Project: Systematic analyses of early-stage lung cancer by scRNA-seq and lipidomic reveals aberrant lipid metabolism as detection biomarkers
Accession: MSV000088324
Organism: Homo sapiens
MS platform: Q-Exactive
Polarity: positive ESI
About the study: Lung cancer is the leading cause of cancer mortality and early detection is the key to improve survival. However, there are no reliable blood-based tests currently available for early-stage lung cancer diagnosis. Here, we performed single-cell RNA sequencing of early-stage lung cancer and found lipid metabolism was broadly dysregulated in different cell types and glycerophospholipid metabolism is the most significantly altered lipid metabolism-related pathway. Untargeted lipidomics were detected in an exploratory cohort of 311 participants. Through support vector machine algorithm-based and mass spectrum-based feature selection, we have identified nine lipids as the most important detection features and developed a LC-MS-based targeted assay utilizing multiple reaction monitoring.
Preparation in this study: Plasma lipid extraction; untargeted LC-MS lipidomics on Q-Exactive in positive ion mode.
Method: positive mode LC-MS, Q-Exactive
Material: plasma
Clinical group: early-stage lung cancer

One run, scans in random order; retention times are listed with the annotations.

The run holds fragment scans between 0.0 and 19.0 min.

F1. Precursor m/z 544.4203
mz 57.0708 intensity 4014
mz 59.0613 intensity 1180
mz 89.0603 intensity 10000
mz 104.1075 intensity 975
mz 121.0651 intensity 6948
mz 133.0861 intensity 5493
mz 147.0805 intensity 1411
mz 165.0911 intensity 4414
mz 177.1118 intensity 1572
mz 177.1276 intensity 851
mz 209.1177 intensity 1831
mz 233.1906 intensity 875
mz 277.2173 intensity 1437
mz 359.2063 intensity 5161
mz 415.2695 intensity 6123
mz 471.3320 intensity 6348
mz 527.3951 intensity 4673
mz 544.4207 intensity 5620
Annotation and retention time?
Ion C30H58NO7+, likely [M+NH4]+ of C30H54O7; structure open. It comes off at 4.51 min.
Annotated peaks: 544.4207: precursor; 527.3951: C30H55O7+; 471.3320: C26H47O7+; 415.2695: C22H39O7+; 359.2063: C18H31O7+; 277.2173: C18H29O2+; 233.1906: C16H25O+; 209.1177: C12H17O3+; 177.1276: C12H17O+; 165.0911: C10H13O2+; 147.0805: C10H11O+; 121.0651: C8H9O+; 57.0708: C4H9+

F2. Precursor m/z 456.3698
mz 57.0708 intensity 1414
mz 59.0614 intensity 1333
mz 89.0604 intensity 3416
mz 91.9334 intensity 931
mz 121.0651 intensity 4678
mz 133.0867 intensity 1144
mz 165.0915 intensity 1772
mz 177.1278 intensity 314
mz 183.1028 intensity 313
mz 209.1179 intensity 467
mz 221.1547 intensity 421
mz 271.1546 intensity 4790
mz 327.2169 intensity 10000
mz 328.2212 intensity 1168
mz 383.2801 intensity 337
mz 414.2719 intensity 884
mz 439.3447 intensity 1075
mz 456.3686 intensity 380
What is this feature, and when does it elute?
Ion C26H50NO5+, likely [M+NH4]+ of C26H46O5; structure open. Likely class: Benzene and substituted derivatives. It comes off at 4.55 min.
Annotated peaks: 456.3686: precursor; 439.3447: C26H47O5+; 327.2169: C18H31O5+; 271.1546: C14H23O5+; 221.1547: C14H21O2+; 209.1179: C12H17O3+; 165.0915: C10H13O2+; 121.0651: C8H9O+; 57.0708: C4H9+

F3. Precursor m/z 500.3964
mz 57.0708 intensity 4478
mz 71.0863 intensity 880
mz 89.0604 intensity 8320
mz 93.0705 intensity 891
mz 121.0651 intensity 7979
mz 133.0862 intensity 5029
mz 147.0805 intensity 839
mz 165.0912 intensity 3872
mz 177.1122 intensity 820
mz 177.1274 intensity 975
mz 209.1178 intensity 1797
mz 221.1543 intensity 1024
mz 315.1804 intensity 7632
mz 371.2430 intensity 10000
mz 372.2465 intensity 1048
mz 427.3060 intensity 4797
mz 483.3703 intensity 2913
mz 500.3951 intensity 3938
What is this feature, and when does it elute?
Ion C28H54NO6+, likely [M+NH4]+ of C28H50O6; structure open. Likely class: Benzene and substituted derivatives. It comes off at 4.56 min.
Annotated peaks: 500.3951: precursor; 483.3703: C28H51O6+; 427.3060: C24H43O6+; 371.2430: C20H35O6+; 315.1804: C16H27O6+; 221.1543: C14H21O2+; 209.1178: C12H17O3+; 177.1274: C12H17O+; 165.0912: C10H13O2+; 147.0805: C10H11O+; 121.0651: C8H9O+; 93.0705: C7H9+; 71.0863: C5H11+; 57.0708: C4H9+

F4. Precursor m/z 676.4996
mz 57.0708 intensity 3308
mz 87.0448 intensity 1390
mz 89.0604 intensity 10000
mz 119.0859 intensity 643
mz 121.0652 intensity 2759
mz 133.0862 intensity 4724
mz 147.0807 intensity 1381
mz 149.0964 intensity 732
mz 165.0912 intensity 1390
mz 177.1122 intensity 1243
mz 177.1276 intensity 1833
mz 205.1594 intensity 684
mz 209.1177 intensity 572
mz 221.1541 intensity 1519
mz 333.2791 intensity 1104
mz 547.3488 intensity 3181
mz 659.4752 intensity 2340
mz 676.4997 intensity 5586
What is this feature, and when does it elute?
Ion C36H70NO10+, likely [M+NH4]+ of C36H66O10; structure open. It comes off at 4.18 min.
Annotated peaks: 676.4997: precursor; 659.4752: C36H67O10+; 547.3488: C28H51O10+; 333.2791: C22H37O2+; 221.1541: C14H21O2+; 209.1177: C12H17O3+; 205.1594: C14H21O+; 177.1276: C12H17O+; 165.0912: C10H13O2+; 149.0964: C10H13O+; 147.0807: C10H11O+; 121.0652: C8H9O+; 119.0859: C9H11+; 87.0448: C4H7O2+; 57.0708: C4H9+
Possible structures for C36H66O10 [M+NH4]+ (probability): CCCCCCCCCCCCc1ccc(OCCOCCOCCOCCOCCOCCOCCOCCOCCO)cc1: 0.15; CC(C)(C)CC(C)(C)c1ccc(OCCOCCOCCOCCOCCOCCOCCOCCOCCO)c(C(C)(C)C)c1 (in silico): 0.04; not listed: 0.81

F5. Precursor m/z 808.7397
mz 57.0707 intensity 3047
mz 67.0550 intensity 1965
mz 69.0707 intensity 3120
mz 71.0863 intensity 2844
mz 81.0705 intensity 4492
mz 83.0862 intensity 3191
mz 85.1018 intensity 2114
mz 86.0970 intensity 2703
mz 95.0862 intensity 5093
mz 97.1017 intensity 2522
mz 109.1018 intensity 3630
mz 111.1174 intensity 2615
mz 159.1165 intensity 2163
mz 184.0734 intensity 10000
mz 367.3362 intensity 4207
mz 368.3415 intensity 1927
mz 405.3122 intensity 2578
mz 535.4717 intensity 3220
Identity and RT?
The ion is best explained as C50H98NO6+. It comes off at 16.35 min.
Annotated peaks: 535.4717: C34H63O4+; 367.3362: C27H43+; 159.1165: C12H15+; 111.1174: C8H15+; 109.1018: C8H13+; 97.1017: C7H13+; 95.0862: C7H11+; 86.0970: C5H12N+; 85.1018: C6H13+; 83.0862: C6H11+; 81.0705: C6H9+; 71.0863: C5H11+; 69.0707: C5H9+; 67.0550: C5H7+; 57.0707: C4H9+

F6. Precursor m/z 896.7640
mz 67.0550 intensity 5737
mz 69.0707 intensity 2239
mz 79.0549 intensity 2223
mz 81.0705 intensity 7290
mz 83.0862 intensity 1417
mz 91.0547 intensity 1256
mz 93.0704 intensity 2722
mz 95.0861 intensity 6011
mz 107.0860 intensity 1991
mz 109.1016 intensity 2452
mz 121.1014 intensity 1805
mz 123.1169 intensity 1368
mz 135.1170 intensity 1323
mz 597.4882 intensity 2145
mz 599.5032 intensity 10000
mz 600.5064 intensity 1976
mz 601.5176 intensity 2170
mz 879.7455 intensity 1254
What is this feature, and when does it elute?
Ion C57H102NO6+, likely [M+NH4]+ of C57H98O6; structure open. It comes off at 15.88 min.
Annotated peaks: 879.7455: C57H99O6+; 601.5176: C39H69O4+; 599.5032: C39H67O4+; 597.4882: C39H65O4+; 135.1170: C10H15+; 123.1169: C9H15+; 121.1014: C9H13+; 109.1016: C8H13+; 107.0860: C8H11+; 95.0861: C7H11+; 93.0704: C7H9+; 91.0547: C7H7+; 83.0862: C6H11+; 81.0705: C6H9+; 79.0549: C6H7+; 69.0707: C5H9+; 67.0550: C5H7+

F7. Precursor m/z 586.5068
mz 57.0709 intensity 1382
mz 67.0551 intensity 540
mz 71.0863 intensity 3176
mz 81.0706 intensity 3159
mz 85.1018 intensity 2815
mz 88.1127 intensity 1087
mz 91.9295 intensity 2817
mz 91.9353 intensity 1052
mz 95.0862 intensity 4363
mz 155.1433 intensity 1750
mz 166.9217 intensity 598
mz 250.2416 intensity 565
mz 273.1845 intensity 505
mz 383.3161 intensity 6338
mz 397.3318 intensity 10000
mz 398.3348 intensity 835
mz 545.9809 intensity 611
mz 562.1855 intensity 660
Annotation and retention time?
Ion formula C34H68NO6+; adduct and structure open. It comes off at 13.25 min.
Annotated peaks: 397.3318: C24H45O4+; 383.3161: C23H43O4+; 273.1845: C18H25O2+; 155.1433: C10H19O+; 95.0862: C7H11+; 85.1018: C6H13+; 81.0706: C6H9+; 71.0863: C5H11+; 67.0551: C5H7+; 57.0709: C4H9+

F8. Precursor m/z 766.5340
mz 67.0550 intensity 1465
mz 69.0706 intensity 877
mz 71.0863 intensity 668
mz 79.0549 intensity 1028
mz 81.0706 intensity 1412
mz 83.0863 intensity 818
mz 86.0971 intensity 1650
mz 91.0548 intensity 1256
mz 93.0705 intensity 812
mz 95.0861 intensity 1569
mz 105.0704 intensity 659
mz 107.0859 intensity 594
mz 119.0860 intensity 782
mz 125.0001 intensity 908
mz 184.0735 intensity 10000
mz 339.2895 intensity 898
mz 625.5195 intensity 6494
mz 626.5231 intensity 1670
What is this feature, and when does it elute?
Ion formula C41H78NNaO8P+; adduct and structure open. Another ion of the same compound would help confirm this. It comes off at 12.50 min.
Annotated peaks: 119.0860: C9H11+; 107.0859: C8H11+; 105.0704: C8H9+; 95.0861: C7H11+; 93.0705: C7H9+; 91.0548: C7H7+; 86.0971: C5H12N+; 83.0863: C6H11+; 81.0706: C6H9+; 79.0549: C6H7+; 71.0863: C5H11+; 69.0706: C5H9+; 67.0550: C5H7+

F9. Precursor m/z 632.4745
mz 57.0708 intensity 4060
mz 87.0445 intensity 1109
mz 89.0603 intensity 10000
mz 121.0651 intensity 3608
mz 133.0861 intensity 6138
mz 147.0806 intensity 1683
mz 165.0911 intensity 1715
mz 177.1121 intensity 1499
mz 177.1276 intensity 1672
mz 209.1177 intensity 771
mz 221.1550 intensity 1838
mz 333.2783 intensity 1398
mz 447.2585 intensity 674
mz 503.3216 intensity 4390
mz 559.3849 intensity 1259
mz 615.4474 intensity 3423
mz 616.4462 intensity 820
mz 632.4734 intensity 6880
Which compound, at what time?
Ion C34H66NO9+, likely [M+NH4]+ of C34H62O9; structure open. It comes off at 4.32 min.
Annotated peaks: 632.4734: precursor; 616.4462: C33H62NO9+; 615.4474: C34H63O9+; 559.3849: C30H55O9+; 503.3216: C26H47O9+; 447.2585: C22H39O9+; 333.2783: C22H37O2+; 221.1550: C14H21O2+; 209.1177: C12H17O3+; 177.1276: C12H17O+; 165.0911: C10H13O2+; 147.0806: C10H11O+; 121.0651: C8H9O+; 87.0445: C4H7O2+; 57.0708: C4H9+

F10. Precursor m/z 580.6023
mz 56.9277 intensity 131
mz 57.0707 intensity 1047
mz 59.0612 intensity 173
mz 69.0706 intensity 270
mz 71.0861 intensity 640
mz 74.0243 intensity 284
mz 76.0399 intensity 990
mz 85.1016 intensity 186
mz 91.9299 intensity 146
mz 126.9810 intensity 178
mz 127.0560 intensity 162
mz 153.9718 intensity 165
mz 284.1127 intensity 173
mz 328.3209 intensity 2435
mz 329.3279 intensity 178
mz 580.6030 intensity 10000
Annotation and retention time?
Tentative composition C38H78NO2+. It comes off at 16.60 min.
Annotated peaks: 580.6030: precursor; 328.3209: C20H42NO2+; 85.1016: C6H13+; 76.0399: C2H6NO2+; 74.0243: C2H4NO2+; 71.0861: C5H11+; 69.0706: C5H9+; 57.0707: C4H9+

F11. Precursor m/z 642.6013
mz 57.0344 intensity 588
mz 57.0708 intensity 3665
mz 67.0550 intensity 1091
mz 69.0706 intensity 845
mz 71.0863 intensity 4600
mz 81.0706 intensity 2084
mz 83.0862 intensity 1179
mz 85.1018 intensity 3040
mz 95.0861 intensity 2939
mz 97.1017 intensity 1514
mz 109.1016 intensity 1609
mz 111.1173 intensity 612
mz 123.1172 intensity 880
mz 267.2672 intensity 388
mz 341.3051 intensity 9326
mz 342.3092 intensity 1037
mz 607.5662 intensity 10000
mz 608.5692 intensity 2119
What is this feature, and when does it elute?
Ion formula C39H80NO5+; adduct and structure open. Likely class: Glycerolipids. It comes off at 14.81 min.
Annotated peaks: 607.5662: C39H75O4+; 341.3051: C21H41O3+; 123.1172: C9H15+; 111.1173: C8H15+; 109.1016: C8H13+; 97.1017: C7H13+; 95.0861: C7H11+; 85.1018: C6H13+; 83.0862: C6H11+; 81.0706: C6H9+; 71.0863: C5H11+; 69.0706: C5H9+; 67.0550: C5H7+; 57.0708: C4H9+; 57.0344: C3H5O+

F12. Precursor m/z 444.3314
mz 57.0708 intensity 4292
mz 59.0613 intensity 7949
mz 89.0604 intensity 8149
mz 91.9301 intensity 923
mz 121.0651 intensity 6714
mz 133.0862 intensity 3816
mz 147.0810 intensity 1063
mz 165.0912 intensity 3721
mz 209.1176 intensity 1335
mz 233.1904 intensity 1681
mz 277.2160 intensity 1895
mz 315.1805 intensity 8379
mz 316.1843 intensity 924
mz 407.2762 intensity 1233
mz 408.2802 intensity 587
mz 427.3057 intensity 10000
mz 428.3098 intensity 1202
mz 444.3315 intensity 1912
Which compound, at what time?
Ion formula C24H46NO6+; adduct and structure open. May be an in-source fragment. It comes off at 3.55 min.
Annotated peaks: 444.3315: precursor; 427.3057: C24H43O6+; 315.1805: C16H27O6+; 233.1904: C16H25O+; 209.1176: C12H17O3+; 165.0912: C10H13O2+; 147.0810: C10H11O+; 121.0651: C8H9O+; 57.0708: C4H9+

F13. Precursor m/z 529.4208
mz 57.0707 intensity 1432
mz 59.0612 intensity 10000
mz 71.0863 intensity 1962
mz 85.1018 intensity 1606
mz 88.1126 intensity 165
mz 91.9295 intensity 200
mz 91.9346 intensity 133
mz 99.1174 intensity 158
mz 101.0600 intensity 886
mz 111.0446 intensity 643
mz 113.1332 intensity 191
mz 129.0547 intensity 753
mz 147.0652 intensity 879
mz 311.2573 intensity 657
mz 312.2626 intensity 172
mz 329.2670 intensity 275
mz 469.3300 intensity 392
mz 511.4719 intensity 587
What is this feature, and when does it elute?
Ion formula C29H57N2O6+; adduct and structure open. Another ion of the same compound would help confirm this. It comes off at 8.75 min.
Annotated peaks: 311.2573: C19H35O3+; 147.0652: C6H11O4+; 129.0547: C6H9O3+; 111.0446: C6H7O2+; 101.0600: C5H9O2+; 85.1018: C6H13+; 71.0863: C5H11+; 59.0612: C2H7N2+; 57.0707: C4H9+

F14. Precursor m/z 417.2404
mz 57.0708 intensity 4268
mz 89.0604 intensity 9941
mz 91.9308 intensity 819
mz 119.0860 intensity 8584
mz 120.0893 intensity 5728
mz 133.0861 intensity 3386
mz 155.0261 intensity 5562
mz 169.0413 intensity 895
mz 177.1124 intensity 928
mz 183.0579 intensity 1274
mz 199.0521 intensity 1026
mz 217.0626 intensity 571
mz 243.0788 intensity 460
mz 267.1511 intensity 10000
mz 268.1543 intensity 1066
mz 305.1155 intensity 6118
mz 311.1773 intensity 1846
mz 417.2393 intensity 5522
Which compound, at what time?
Ion formula C22H38ClO5+; adduct and structure open. Another ion of the same compound would help confirm this. It comes off at 3.20 min.
Annotated peaks: 417.2393: precursor; 311.1773: C18H28ClO2+; 305.1155: C14H22ClO5+; 267.1511: C16H24ClO+; 243.0788: C12H16ClO3+; 217.0626: C10H14ClO3+; 199.0521: C10H12ClO2+; 183.0579: C10H12ClO+; 169.0413: C9H10ClO+; 155.0261: C8H8ClO+; 119.0860: C9H11+; 57.0708: C4H9+

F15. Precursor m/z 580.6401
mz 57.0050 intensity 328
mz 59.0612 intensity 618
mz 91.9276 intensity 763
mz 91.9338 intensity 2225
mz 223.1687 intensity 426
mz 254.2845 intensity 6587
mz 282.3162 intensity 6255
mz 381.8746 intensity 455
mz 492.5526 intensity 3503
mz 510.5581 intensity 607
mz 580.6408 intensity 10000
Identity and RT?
Ion formula C39H82NO+; adduct and structure open. It comes off at 17.85 min.
Annotated peaks: 580.6408: precursor; 510.5581: C34H72NO+; 492.5526: C34H70N+; 282.3162: C19H40N+; 254.2845: C17H36N+

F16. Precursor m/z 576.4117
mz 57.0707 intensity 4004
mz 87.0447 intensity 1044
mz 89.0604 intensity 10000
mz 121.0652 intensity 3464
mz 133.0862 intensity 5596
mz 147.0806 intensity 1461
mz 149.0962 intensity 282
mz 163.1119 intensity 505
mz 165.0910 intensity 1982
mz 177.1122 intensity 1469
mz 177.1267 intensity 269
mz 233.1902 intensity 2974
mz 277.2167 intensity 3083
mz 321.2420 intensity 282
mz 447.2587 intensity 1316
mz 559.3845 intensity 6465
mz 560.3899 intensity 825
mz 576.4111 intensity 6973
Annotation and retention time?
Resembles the [M+NH4]+ spectrum of Nonoxynol-9 (CCCCCCCCCc1ccc(OCCOCCOCCOCCOCCOCCOCCOCCOCCO)cc1, m/z 634.4525); the precursor differs by -C3H6O. That gives C30H54O9 ([M+NH4]+). The link is tentative. It comes off at 3.28 min.
Annotated peaks: 576.4111: precursor; 559.3845: C30H55O9+; 277.2167: C18H29O2+; 233.1902: C16H25O+; 177.1122: C8H17O4+; 165.0910: C10H13O2+; 163.1119: C11H15O+; 149.0962: C10H13O+; 147.0806: C10H11O+; 133.0862: C6H13O3+; 121.0652: C8H9O+; 89.0604: C4H9O2+; 87.0447: C4H7O2+; 57.0707: C4H9+

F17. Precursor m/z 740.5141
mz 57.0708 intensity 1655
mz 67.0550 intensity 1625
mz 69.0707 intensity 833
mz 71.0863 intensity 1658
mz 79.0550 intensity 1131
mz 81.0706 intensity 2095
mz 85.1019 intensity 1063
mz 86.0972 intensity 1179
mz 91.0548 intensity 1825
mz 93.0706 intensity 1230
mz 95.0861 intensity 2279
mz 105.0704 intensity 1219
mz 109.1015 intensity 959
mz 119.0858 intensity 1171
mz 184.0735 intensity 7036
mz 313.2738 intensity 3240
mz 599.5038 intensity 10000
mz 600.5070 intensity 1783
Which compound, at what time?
Ion C41H75NO8P+, likely [M+H]+ of C41H74NO8P; structure open. It comes off at 12.45 min.
Annotated peaks: 599.5038: C39H67O4+; 313.2738: C19H37O3+; 184.0735: C5H15NO4P+; 119.0858: C9H11+; 109.1015: C8H13+; 105.0704: C8H9+; 95.0861: C7H11+; 93.0706: C7H9+; 91.0548: C7H7+; 86.0972: C5H12N+; 85.1019: C6H13+; 81.0706: C6H9+; 79.0550: C6H7+; 71.0863: C5H11+; 69.0707: C5H9+; 67.0550: C5H7+; 57.0708: C4H9+

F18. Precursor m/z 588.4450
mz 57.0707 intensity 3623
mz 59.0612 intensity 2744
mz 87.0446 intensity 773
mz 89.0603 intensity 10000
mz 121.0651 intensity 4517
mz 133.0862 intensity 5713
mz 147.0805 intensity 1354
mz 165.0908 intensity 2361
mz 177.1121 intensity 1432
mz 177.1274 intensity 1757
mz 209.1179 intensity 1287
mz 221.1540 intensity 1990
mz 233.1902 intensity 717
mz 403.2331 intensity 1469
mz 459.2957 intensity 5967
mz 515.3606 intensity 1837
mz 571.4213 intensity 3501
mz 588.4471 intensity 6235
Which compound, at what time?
Ion C32H62NO8+, likely [M+NH4]+ of C32H58O8; structure open. It comes off at 4.39 min.
Annotated peaks: 588.4471: precursor; 571.4213: C32H59O8+; 515.3606: C28H51O8+; 459.2957: C24H43O8+; 403.2331: C20H35O8+; 233.1902: C16H25O+; 221.1540: C14H21O2+; 209.1179: C12H17O3+; 177.1274: C12H17O+; 165.0908: C10H13O2+; 147.0805: C10H11O+; 121.0651: C8H9O+; 87.0446: C4H7O2+; 57.0707: C4H9+

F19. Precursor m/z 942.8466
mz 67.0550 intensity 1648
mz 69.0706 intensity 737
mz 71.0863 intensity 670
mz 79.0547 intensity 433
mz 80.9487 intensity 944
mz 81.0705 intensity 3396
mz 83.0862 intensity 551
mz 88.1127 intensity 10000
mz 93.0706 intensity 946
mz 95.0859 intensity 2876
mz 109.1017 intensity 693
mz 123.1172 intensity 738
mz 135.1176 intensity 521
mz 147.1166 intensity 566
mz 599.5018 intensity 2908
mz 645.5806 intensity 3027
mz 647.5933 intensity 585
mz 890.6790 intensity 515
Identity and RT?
Ion formula C60H112NO6+; adduct and structure open. It comes off at 16.97 min.
Annotated peaks: 645.5806: C42H77O4+; 599.5018: C39H67O4+; 147.1166: C11H15+; 135.1176: C10H15+; 123.1172: C9H15+; 109.1017: C8H13+; 95.0859: C7H11+; 93.0706: C7H9+; 83.0862: C6H11+; 81.0705: C6H9+; 79.0547: C6H7+; 71.0863: C5H11+; 69.0706: C5H9+; 67.0550: C5H7+

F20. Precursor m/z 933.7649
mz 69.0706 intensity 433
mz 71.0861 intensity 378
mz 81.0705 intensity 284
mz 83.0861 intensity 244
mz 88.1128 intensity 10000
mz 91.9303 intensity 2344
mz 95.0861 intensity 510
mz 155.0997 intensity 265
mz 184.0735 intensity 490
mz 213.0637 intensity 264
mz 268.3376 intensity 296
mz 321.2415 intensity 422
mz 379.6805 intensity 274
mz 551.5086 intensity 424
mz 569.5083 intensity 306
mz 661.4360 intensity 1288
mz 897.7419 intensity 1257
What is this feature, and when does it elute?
Ion formula C59H101N2O6+; adduct and structure open. Another ion of the same compound would help confirm this. It comes off at 15.42 min.
Annotated peaks: 897.7419: C59H97N2O4+; 551.5086: C35H67O4+; 95.0861: C7H11+; 88.1128: C5H14N+; 69.0706: C5H9+

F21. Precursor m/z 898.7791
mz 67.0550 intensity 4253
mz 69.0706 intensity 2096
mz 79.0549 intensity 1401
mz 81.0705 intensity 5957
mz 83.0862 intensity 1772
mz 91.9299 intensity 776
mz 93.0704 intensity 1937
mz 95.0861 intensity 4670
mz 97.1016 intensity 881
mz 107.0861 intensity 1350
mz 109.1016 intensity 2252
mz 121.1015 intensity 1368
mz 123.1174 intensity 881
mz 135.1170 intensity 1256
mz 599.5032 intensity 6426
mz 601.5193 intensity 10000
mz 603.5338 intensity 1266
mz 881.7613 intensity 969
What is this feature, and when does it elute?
Ion C57H104NO6+, likely [M+NH4]+ of C57H100O6; structure open. Likely class: Glycerolipids. It comes off at 16.18 min.
Annotated peaks: 881.7613: C57H101O6+; 603.5338: C39H71O4+; 601.5193: C39H69O4+; 599.5032: C39H67O4+; 135.1170: C10H15+; 123.1174: C9H15+; 121.1015: C9H13+; 109.1016: C8H13+; 107.0861: C8H11+; 97.1016: C7H13+; 95.0861: C7H11+; 93.0704: C7H9+; 83.0862: C6H11+; 81.0705: C6H9+; 79.0549: C6H7+; 69.0706: C5H9+; 67.0550: C5H7+
